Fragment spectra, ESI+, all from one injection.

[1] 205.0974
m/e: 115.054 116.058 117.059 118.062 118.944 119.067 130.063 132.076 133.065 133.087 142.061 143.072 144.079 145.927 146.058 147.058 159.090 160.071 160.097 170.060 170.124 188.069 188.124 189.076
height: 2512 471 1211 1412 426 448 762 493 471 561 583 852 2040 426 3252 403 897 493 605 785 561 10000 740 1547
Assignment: C11H12N2O2, seen as [M+H]+; assigned to Tryptophan, NC(Cc1c[nH]c2ccccc12)C(=O)O. Confidence 0.91. RT 0.8 min.
Candidates for C11H12N2O2 [M+H]+, with the chance of each: Tryptophan, NC(Cc1c[nH]c2ccccc12)C(=O)O, p=0.91 | not listed, p=0.09
Peaks: 115.054 = C9H7+ (C2H6N2O2 lost) | 130.063 = C9H8N+ indolylmethyl (quinolinium) | 133.065 = C9H9O+ (C2H4N2O lost) | 144.079 = C10H10N+ (CH3NO2 lost) | 146.058 = C9H8NO+ (C2H5NO lost) | 159.090 = C10H11N2+ tryptophan immonium | 170.060 = C11H8NO+ (H2O + NH3 lost) | 188.069 = C11H10NO2+ (NH3 lost)

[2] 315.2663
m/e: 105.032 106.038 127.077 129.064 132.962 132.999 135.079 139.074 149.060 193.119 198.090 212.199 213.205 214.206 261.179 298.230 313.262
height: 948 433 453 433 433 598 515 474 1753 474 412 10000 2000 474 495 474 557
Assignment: Composition C17H35N2O3+; not identified further. Confidence 0.99. RT 4.0 min.
Candidates for C17H34N2O3 [M+H]+, with the chance of each: 2-[3-(decanoylamino)propyl-dimethylazaniumyl]acetate, CCCCCCCCCC(=O)NCCC[N+](C)(C)CC(=O)[O-], p=0.53 | not listed, p=0.47
Peaks: 105.032 = C7H5O+ | 129.064 = C5H9N2O2+ (C12H26O lost) | 135.079 = C9H11O+ (C8H24N2O2 lost) | 139.074 = C8H11O2+ (C9H24N2O lost) | 149.060 = C9H9O2+ (C8H26N2O lost) | 212.199 = C13H26NO+ (C4H9NO2 lost)

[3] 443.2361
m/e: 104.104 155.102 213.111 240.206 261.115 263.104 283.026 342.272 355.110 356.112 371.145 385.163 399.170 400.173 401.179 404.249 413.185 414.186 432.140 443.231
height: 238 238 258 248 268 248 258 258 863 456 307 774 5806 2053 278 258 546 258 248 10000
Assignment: Composition C28H31N2O3+; not identified further. Confidence 0.97. RT 4.9 min.
Peaks: 263.104 = C18H15O2+ (C10H16N2O lost) | 399.170 = C25H23N2O3+ (C3H8 lost) | 413.185 = C26H25N2O3+ (C2H6 lost) | 443.231 = precursor

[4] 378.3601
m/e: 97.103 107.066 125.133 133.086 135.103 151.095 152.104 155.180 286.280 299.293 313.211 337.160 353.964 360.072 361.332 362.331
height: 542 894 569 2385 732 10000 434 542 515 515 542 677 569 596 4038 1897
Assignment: Ion C21H48NO4+, likely [M+NH4]+ of C21H44O4; structure open. Confidence 0.94. RT 7.7 min.
Candidates for C21H44O4 [M+NH4]+, with the chance of each: 2-[2-(2-pentadecoxyethoxy)ethoxy]ethanol, CCCCCCCCCCCCCCCOCCOCCOCCO, p=0.39 | not listed, p=0.61
Peaks: 125.133 = C9H17+ | 135.103 = C6H15O3+ | 151.095 = C6H15O4+ | 155.180 = C11H23+ | 299.293 = C19H39O2+ (C2H9NO2 lost) | 361.332 = C21H45O4+ (NH3 lost)

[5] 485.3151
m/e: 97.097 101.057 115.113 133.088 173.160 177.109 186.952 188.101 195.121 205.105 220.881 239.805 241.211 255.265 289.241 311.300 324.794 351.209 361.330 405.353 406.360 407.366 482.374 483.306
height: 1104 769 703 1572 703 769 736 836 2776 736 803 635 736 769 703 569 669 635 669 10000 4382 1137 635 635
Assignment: Ion C23H49O8S+, likely [M+H]+ of C23H48O8S; structure open. Confidence 0.93. RT 8.0 min.
Candidates for C23H48O8S [M+H]+, with the chance of each: CCCCCCCCCCCCCCCOCCOCCOCCOCCOS(=O)(=O)O, p=0.52 | not listed, p=0.48
Peaks: 255.265 = C17H35O+ | 361.330 = C21H45O4+ (C2H4O4S lost) | 405.353 = C23H49O5+ (SO3 lost)

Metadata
Organism or sample type: Homo sapiens
Instrument: maXis
Preparation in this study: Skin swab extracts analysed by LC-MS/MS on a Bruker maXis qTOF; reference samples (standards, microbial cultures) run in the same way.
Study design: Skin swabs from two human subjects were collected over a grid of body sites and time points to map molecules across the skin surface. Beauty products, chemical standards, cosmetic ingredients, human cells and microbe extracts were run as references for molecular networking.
Run details: material: skin swab
Title: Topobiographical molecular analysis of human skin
